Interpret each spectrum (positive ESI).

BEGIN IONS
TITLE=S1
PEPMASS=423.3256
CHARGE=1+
85.0289 8 C4H5O2+
95.0858 4 C7H11+
157.1009 100 C12H13+
211.1477 8 C16H19+
363.2679 36 C26H35O+ (loss of C3H8O)
423.3249 49 C29H43O2+ precursor
END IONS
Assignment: The ion is C29H43O2+. Retention time: 14.3 min.

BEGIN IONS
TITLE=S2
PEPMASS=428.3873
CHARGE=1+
81.0696 23 C6H9+
95.0851 11 C7H11+
107.0853 6 C8H11+
121.1014 5 C9H13+
428.3887 100 C29H50NO+ precursor
END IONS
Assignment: The ion is C29H50NO+. Retention time: 21.8 min.

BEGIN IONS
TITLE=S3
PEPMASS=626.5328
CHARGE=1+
81.0693 5 C6H9+
85.0278 100 C4H5O2+
95.0849 7 C7H11+
97.1007 4
109.1009 8 C8H13+
121.1012 4
144.1017 10
163.1474 4
191.1791 3
209.1896 4 C14H25O+
624.5191 18
626.5336 86 C37H72NO6+ precursor
END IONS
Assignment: The ion is best explained as C37H72NO6+. Retention time: 21.0 min.

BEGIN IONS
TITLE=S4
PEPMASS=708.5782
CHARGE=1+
81.0701 5 C6H9+
85.0280 75 C4H5O2+
95.0852 8 C7H11+
109.1005 6 C8H13+
144.1019 15 C7H14NO2+
236.1487 38 C10H22NO5+
446.3490 15
470.3480 12 C26H48NO6+
474.3789 22 C26H52NO6+
706.5960 35
708.5786 100 C42H78NO7+ precursor
END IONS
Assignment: [M+H]+ of DGTS 32:2, C42H77NO7 (rule-based lipid annotation). Retention time: 23.2 min.

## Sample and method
Species: Orbicella faveolata
Instrument: impact II
Study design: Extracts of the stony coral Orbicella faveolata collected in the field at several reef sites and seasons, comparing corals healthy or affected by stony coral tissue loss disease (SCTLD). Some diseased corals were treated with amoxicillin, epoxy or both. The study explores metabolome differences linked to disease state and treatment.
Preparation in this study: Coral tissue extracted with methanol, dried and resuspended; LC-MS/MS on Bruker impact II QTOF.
Setting: ECA
Material: coral tissue extract
Time: Summer
Data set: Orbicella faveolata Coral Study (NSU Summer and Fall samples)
